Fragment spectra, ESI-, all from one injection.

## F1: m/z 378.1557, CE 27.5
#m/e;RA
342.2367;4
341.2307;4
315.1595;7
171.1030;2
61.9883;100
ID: Ion formula C19H24NO7-; adduct and structure open. Estimated probability 0.98.

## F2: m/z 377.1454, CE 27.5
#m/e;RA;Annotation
377.1436;6;C16H25O10- precursor
335.2070;4;
215.1277;4;
198.1132;7;
197.1183;3;
191.0198;36;C6H7O7-
185.1182;5;C10H17O3-
147.0299;15;C5H7O5-
129.0192;10;C5H5O4-
113.0245;5;C5H5O3-
111.0087;4;C5H3O3-
101.0244;10;C4H5O3-
89.0244;7;C3H5O3-
85.0295;100;C4H5O2-
83.0138;5;C4H3O2-
75.0087;3;
73.0295;5;C3H5O2-
72.9930;3;
71.0138;16;C3H3O2-
59.0138;22;C2H3O2-
57.0345;11;C3H5O-
55.0187;4;
ID: C16H25O10-; most likely C16H26O10 as [M-H]-. No structure assigned. Estimated probability 0.98.

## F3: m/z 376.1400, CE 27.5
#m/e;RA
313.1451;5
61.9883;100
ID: Ion formula C19H22NO7-; adduct and structure open. Estimated probability 0.91.

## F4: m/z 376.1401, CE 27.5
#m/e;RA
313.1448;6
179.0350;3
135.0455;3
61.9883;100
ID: Tentative composition C19H22NO7-. Estimated probability 0.89.

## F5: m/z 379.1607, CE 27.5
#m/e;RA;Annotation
379.1575;3;C16H27O10- precursor
320.1725;2;
181.0505;3;
113.0242;3;
101.0244;5;C4H5O3-
89.0244;3;
73.0295;3;
71.0137;5;C3H3O2-
59.0138;100;C2H3O2-
ID: Tentative composition C16H27O10-. Estimated probability 0.83.

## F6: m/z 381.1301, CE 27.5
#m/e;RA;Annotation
381.1301;23;C17H21N2O8- precursor
262.0913;10;
261.0878;100;C13H13N2O4-
243.0771;24;
226.0504;5;
201.0670;5;C11H9N2O2-
199.0874;35;C12H11N2O-
182.0802;5;
181.0771;55;C12H9N2-
173.0719;8;C10H9N2O-
171.0930;10;C11H11N2-
167.0613;12;C11H7N2-
160.0405;8;C9H6NO2-
157.0769;6;C10H9N2-
156.0695;7;
144.0452;8;C9H6NO-
132.0454;7;C8H6NO-
114.0564;5;C5H8NO2-
98.9560;9;
96.9601;9;
61.9883;10;
59.0138;8;C2H3O2-
ID: C17H21N2O8-; most likely C17H22N2O8 as [M-H]-. No structure assigned. Estimated probability 0.93.
Structure candidates for C17H22N2O8 [M-H]-, most likely first: 0.16 NC(Cc1c(C2(O)OC(CO)C(O)C(O)C2O)[nH]c2ccccc12)C(=O)O | 0.84 none of these

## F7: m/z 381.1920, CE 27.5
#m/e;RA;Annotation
381.1919;100;C20H29O7- precursor
369.0997;1;
338.2051;4;
337.2022;34;C19H29O5-
335.1863;1;
273.1866;1;C18H25O2-
263.2011;1;
257.1914;1;
257.1549;1;
245.1907;2;
191.1441;1;
160.0767;1;
137.0969;2;C9H13O-
101.0246;1;
85.0296;1;
73.0295;1;C3H5O2-
71.0139;1;C3H3O2-
69.0345;1;
59.0138;8;C2H3O2-
ID: C20H29O7-; most likely C20H30O7 as [M-H]-. No structure assigned. Estimated probability 0.95.

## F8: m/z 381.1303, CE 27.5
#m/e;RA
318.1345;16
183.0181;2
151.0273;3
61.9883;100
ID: Precursor ion composition C17H21N2O8-; no structure assigned.

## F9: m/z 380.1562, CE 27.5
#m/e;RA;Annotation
380.1562;100;C15H26NO10- precursor
362.1450;1;
308.1347;5;
161.0451;1;
147.0859;2;
146.0824;57;C6H12NO3-
128.0719;2;
119.0352;3;C4H7O4-
116.0718;1;
113.0247;5;C5H5O3-
101.0245;9;C4H5O3-
99.0452;2;
95.0139;1;
89.0245;10;C3H5O3-
88.0405;5;C3H6NO2-
85.0295;3;C4H5O2-
83.0138;1;
73.0295;1;
71.0502;6;C4H7O-
71.0138;35;C3H3O2-
61.9883;1;
59.0138;18;C2H3O2-
ID: Ion formula C15H26NO10-; adduct and structure open. Estimated probability 1.00.

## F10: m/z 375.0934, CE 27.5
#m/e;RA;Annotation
375.0929;13;C15H19O11- precursor
357.0826;20;C15H17O10-
345.0827;18;C14H17O10-
315.0719;24;C13H15O9-
213.0407;22;C9H9O6-
195.0299;76;C9H7O5-
183.0298;100;C8H7O5-
177.0194;10;C9H5O4-
167.0350;38;C8H7O4-
165.0193;55;C8H5O4-
153.0194;94;C7H5O4-
151.0401;9;C8H7O3-
151.0038;10;
137.0245;24;C7H5O3-
125.0245;52;C6H5O3-
123.0453;15;C7H7O2-
121.0295;7;C7H5O2-
109.0295;17;C6H5O2-
97.0296;8;C5H5O2-
87.0087;10;C3H3O3-
85.0295;7;C4H5O2-
83.0139;12;C4H3O2-
ID: Ion formula C15H19O11-; adduct and structure open. Estimated probability 1.00.

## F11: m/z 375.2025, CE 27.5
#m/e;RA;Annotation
333.1919;13;C16H29O7-
201.1138;2;
161.0454;4;C6H9O5-
139.1131;2;
119.0351;2;
113.0245;5;C5H5O3-
101.0245;8;C4H5O3-
89.0246;6;C3H5O3-
85.0296;9;C4H5O2-
73.0296;4;C3H5O2-
71.0139;13;C3H3O2-
59.0138;100;C2H3O2-
ID: Ion formula C18H31O8-; adduct and structure open. Estimated probability 1.00.

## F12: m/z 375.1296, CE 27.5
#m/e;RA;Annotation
375.1307;7;C16H23O10- precursor
191.0199;29;C6H7O7-
183.1025;2;
173.0092;2;
147.0299;15;C5H7O5-
129.0194;10;C5H5O4-
111.0089;6;C5H3O3-
86.0330;2;
85.0295;100;C4H5O2-
84.0218;3;
83.0140;3;
75.0088;3;
72.9932;3;
71.0137;4;C3H3O2-
59.0138;9;C2H3O2-
57.0345;14;C3H5O-
55.0187;2;
ID: C16H23O10-; most likely C16H24O10 as [M-H]-. No structure assigned. Estimated probability 0.99.

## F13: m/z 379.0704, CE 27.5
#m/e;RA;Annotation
379.0703;95;C14H19O10S- precursor
241.0024;5;C6H9O8S-
180.9815;3;
101.0245;2;
96.9601;100;HO4S-
79.9574;3;
71.0138;2;
59.0138;13;C2H3O2-
ID: C14H19O10S-; most likely C14H20O10S as [M-H]-. No structure assigned. Estimated probability 0.92.

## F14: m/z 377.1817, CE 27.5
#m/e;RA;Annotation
377.1816;4;C17H29O9- precursor
161.0455;8;C6H9O5-
155.1078;24;C9H15O2-
149.0455;4;
143.0350;4;
131.0352;3;
119.0349;2;
113.0245;11;C5H5O3-
101.0245;40;C4H5O3-
89.0244;6;C3H5O3-
85.0295;6;C4H5O2-
83.0139;15;C4H3O2-
73.0295;49;C3H5O2-
71.0139;35;C3H3O2-
59.0138;100;C2H3O2-
ID: Ion formula C17H29O9-; adduct and structure open. Estimated probability 0.97.

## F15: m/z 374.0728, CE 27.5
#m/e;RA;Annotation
311.0768;20;
191.0196;26;C6H7O7-
179.0350;17;C9H7O4-
161.0248;3;
150.0492;3;
149.0456;100;C5H9O5-
147.0301;11;C5H7O5-
135.0453;20;C8H7O2-
131.0351;5;C5H7O4-
129.0193;10;C5H5O4-
111.0088;3;
89.0245;16;C3H5O3-
87.0087;2;
85.0295;68;C4H5O2-
73.0295;3;
71.0139;4;
61.9883;19;
59.0137;6;C2H3O2-
57.0345;9;C3H5O-
ID: Tentative composition C14H16NO11-. Estimated probability 0.59.

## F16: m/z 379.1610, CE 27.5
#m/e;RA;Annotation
379.1608;54;C16H27O10- precursor
217.1079;46;C10H17O5-
191.0557;11;C7H11O6-
181.0869;13;C10H13O3-
179.0559;10;C6H11O6-
161.0458;7;C6H9O5-
157.0867;10;C8H13O3-
155.1078;34;C9H15O2-
149.0455;41;C5H9O5-
143.0714;32;C7H11O3-
143.0349;6;C6H7O4-
131.0351;12;C5H7O4-
119.0351;19;C4H7O4-
113.0245;19;C5H5O3-
101.0244;42;C4H5O3-
99.0089;19;C4H3O3-
96.9600;6;
89.0244;96;C3H5O3-
85.0295;13;C4H5O2-
73.0295;28;C3H5O2-
71.0138;60;C3H3O2-
59.0138;100;C2H3O2-
ID: Ion formula C16H27O10-; adduct and structure open. Likely class: Fatty Acyls. Estimated probability 1.00.

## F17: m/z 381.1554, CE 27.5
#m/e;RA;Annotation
381.1543;5;C19H25O8- precursor
249.1129;11;C14H17O4-
206.1270;4;
205.1233;42;C13H17O2-
162.1365;4;
161.1335;66;C12H17-
150.0494;3;
149.0455;100;C5H9O5-
131.0348;7;C5H7O4-
89.0244;21;C3H5O3-
87.0086;2;
83.0503;3;
81.0710;2;
73.0294;4;C3H5O2-
71.0135;5;C3H3O2-
59.0137;5;C2H3O2-
ID: C19H25O8-; most likely C19H26O8 as [M-H]-. No structure assigned. Estimated probability 0.91.

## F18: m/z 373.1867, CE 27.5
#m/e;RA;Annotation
373.1855;44;C18H29O8- precursor
331.2117;4;
313.1081;3;
193.1233;6;C12H17O2-
179.0556;4;
163.0402;2;
161.0455;4;
143.0346;4;C6H7O4-
131.0352;3;C5H7O4-
119.0351;30;C4H7O4-
113.0245;23;C5H5O3-
101.0244;31;C4H5O3-
95.0138;4;C5H3O2-
89.0244;57;C3H5O3-
87.0084;2;C3H3O3-
85.0295;13;C4H5O2-
83.0137;3;C4H3O2-
73.0295;3;C3H5O2-
72.9930;4;C2HO3-
71.0138;50;C3H3O2-
59.0138;100;C2H3O2-
58.0058;4;
ID: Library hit: 2-[2-[(Z)-pent-2-enyl]-3-[3,4,5-trihydroxy-6-(hydroxymethyl)oxan-2-yl]oxycyclopentyl]acetic acid; C18H30O8; [M-H]-; C1(O)C(CO)OC(OC2CCC(CC(=O)O)C2CC=CCC)C(O)C1O. Isomers are not excluded.

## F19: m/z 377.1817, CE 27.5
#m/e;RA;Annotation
377.1816;100;C17H29O9- precursor
335.2069;2;
215.1288;8;C11H19O4-
198.1135;2;
197.1183;4;C11H17O3-
191.0198;13;C6H7O7-
147.0299;4;C5H7O5-
129.0194;4;C5H5O4-
119.0349;2;C4H7O4-
113.0245;5;C5H5O3-
111.0087;2;C5H3O3-
110.0247;2;
101.0245;11;C4H5O3-
89.0245;5;C3H5O3-
85.0295;39;C4H5O2-
83.0138;3;C4H3O2-
73.0295;6;C3H5O2-
72.9931;2;C2HO3-
71.0138;14;C3H3O2-
59.0138;20;C2H3O2-
57.0345;6;C3H5O-
55.0188;2;C3H3O-
ID: C17H29O9-; most likely C17H30O9 as [M-H]-. No structure assigned. Estimated probability 0.92.

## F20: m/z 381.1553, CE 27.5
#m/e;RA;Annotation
250.1159;3;
249.1131;34;C14H17O4-
206.1269;3;
205.1234;36;C13H17O2-
152.0799;4;
151.0766;100;C9H11O2-
106.0424;5;
97.0295;39;C5H5O2-
69.0346;4;
ID: Tentative composition C19H25O8-. Estimated probability 0.77.

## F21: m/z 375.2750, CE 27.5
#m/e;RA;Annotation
61.9882;5;
59.0138;100;C2H3O2-
ID: Ion formula C20H39O6-; adduct and structure open. Estimated probability 0.91.
Structure candidates for C19H38O4 [M+HCOO]-, most likely first: 0.30 2,4-dihydroxyheptadecyl acetate, CCCCCCCCCCCCCC(O)CC(O)COC(C)=O | 0.70 none of these

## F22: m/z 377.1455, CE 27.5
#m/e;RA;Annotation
377.1456;15;C16H25O10- precursor
216.0951;6;
215.0924;100;C10H15O5-
197.0819;38;C10H13O4-
171.1028;22;C9H15O3-
153.0921;51;C9H13O2-
131.0349;7;C5H7O4-
129.0561;7;C6H9O3-
113.0246;7;C5H5O3-
111.0453;17;C6H7O2-
111.0088;35;C5H3O3-
101.0243;8;C4H5O3-
97.0659;7;C6H9O-
89.0244;15;C3H5O3-
87.0087;7;C3H3O3-
85.0658;6;C5H9O-
85.0295;23;C4H5O2-
73.0295;53;C3H5O2-
71.0138;18;C3H3O2-
61.9882;7;
59.0138;41;C2H3O2-
57.0345;9;C3H5O-
ID: C16H25O10-; most likely C16H26O10 as [M-H]-. No structure assigned. Estimated probability 0.94.

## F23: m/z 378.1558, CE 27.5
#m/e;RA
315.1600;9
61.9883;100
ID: Ion formula C19H24NO7-; adduct and structure open. Estimated probability 0.97.

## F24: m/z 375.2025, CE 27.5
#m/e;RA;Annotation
333.1917;5;C16H29O7-
185.1182;5;C10H17O3-
173.0091;6;C6H5O6-
154.9990;2;
111.0088;13;C5H3O3-
101.0245;4;
85.0295;8;C4H5O2-
73.0295;2;
71.0138;5;C3H3O2-
59.0138;100;C2H3O2-
ID: Ion formula C18H31O8-; adduct and structure open. Estimated probability 1.00.

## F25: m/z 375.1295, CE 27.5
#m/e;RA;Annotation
375.1288;7;C16H23O10- precursor
312.0818;2;
191.0196;29;C6H7O7-
173.0091;3;
150.0490;4;
149.0456;8;C5H9O5-
147.0299;15;C5H7O5-
129.0193;11;C5H5O4-
111.0089;3;
86.0329;2;
85.0295;100;C4H5O2-
84.0217;3;
83.0139;3;
71.0138;3;
61.9883;3;
59.0138;8;C2H3O2-
57.0345;14;C3H5O-
55.0186;3;
ID: C16H23O10-; most likely C16H24O10 as [M-H]-. No structure assigned. Estimated probability 0.99.

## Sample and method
Study organism: Zanthoxylum armatum
Instrument: Q Exactive
Data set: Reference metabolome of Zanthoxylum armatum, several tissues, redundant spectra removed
